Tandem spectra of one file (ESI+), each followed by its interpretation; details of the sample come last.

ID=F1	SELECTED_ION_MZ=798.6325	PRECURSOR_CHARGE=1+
83.0846;10 = C6H11+
90.0579;10
125.0002;9 = C2H6O4P+
129.0943;9
145.0775;12
155.0112;9 = C3H8O5P+
168.0428;12 = C4H11NO4P+
184.0723;100
185.0760;10
370.3750;9
384.8803;9
395.7631;9
427.0266;9
433.1280;10
518.2260;9
612.5242;9
656.2028;9
669.3194;9
723.0193;11
737.5561;9
765.5612;14
795.6125;11
END
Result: Lipid: PC O-38:3 (C46H88NO7P, [M+H]+). Eluted at 395 s.

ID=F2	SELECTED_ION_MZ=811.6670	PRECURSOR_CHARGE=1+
120.9686;13 = C2H2O4P+
184.0717;100
185.0785;20
186.0772;16
198.9817;12
207.9961;16
252.0837;11
256.8181;11
264.2681;11 = C18H34N+
267.0911;11
270.1113;12
271.2625;14 = C17H35O2+
337.2718;13
397.9766;16
411.0896;11
414.1031;13
427.9510;12
479.9286;11
488.7045;12
605.5426;16
627.5292;14
630.5432;13
END
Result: [M+H]+ of SM 42:3;O2, C47H91N2O6P (rule-based lipid annotation). Eluted at 428 s.

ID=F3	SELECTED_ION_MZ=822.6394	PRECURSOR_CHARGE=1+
97.0653;7 = C6H9O+
140.0694;8
146.9916;9
163.1468;9
184.0721;100
185.0755;7
199.9704;7
222.0836;7
264.2789;8
293.1428;9
306.8876;7
329.1476;7
377.0197;7
403.0178;8
460.3569;8 = C25H51NO4P+
465.2450;7
508.2197;9
660.7280;11
709.5323;12 = C45H74O4P+
761.5603;11
762.5549;7
768.6065;9 = C48H83NO4P+ (loss of 3 H2O)
END
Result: Level 3: PC O-40:5 | C48H88NO7P | [M+H]+. Eluted at 461 s.

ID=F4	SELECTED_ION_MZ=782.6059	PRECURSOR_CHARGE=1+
103.0378;11 = C4H7O3+
146.9751;21
151.0082;14
184.0729;100
216.9296;15
283.0143;11
312.0461;11
332.9492;16
337.2756;20
339.2905;22 = C21H39O3+
343.2975;14 = C24H39O+
357.6962;11
362.9187;11
364.3668;11
391.3310;12 = C22H48O3P+
420.3329;11
422.8595;11
449.8020;12
639.5619;11
641.5972;13 = C40H82O3P+
696.2681;11
709.5099;12
END
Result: Tentative composition C45H85NO7P+. Eluted at 474 s.

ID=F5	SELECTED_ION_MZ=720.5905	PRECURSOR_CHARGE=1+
62.0359;10
86.0994;13
113.1264;11
149.1281;11
176.0580;12
177.1067;13
184.0740;100
185.0781;17
186.0768;11 = C8H12NO4+
190.0139;10
253.1553;11 = C11H26O4P+
269.8733;9
282.8269;10
339.3016;10
343.7727;9
380.8199;10
426.9325;9
477.9239;11
487.8924;11
606.5470;10 = C38H72NO4+
626.5075;9 = C33H73NO7P+ (loss of C7H10)
720.5984;14 = C40H83NO7P+ (precursor)
END
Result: Lipid: PC O-32:0 (C40H82NO7P, [M+H]+). Only the total of carbons and double bonds is known. Eluted at 572 s.

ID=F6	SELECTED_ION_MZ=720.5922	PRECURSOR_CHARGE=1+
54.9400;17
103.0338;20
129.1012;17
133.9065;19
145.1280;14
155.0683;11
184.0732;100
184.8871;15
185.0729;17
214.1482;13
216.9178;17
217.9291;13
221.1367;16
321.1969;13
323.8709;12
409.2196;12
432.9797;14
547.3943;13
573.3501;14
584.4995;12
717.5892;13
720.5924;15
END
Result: Level 3: PC O-32:0 | C40H82NO7P | [M+H]+. Only the total of carbons and double bonds is known. Eluted at 578 s.

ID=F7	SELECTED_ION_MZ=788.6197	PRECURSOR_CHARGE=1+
87.0467;7
115.0719;8
125.0012;9
163.0154;8 = C5H8O4P+
172.0147;8 = C6H7NO3P+
183.1744;8 = C12H23O+
184.0734;100
185.0755;17
186.0809;12
195.0984;8
223.9487;8
226.9426;8
227.1988;8
232.8958;7
266.1997;8
420.8886;8
423.8506;7
427.0202;8
433.8584;8
592.9373;9
605.5552;16 = C42H71NO+•
650.9000;8
END
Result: [M+H]+ of PC 36:1, C44H86NO8P (rule-based lipid annotation). Eluted at 635 s.

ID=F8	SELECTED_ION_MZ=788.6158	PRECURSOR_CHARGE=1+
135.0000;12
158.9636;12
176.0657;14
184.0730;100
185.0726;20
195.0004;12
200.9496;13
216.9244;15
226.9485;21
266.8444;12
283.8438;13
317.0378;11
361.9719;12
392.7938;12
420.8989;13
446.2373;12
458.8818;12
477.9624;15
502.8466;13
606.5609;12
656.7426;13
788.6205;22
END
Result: [M+H]+ of PC 36:1, C44H86NO8P (rule-based lipid annotation). Sum composition; the individual chains are not resolved. Eluted at 746 s.

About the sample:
MS platform: maXis
Study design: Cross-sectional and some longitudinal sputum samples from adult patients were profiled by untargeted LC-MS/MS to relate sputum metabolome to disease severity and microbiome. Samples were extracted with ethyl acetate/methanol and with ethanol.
Sample: method: C18 reversed-phase, positive ESI, maXis qTOF; run type: blank
Project: Cross Sectional CF Sputum Samples
Keywords: cystic fibrosis, sputum
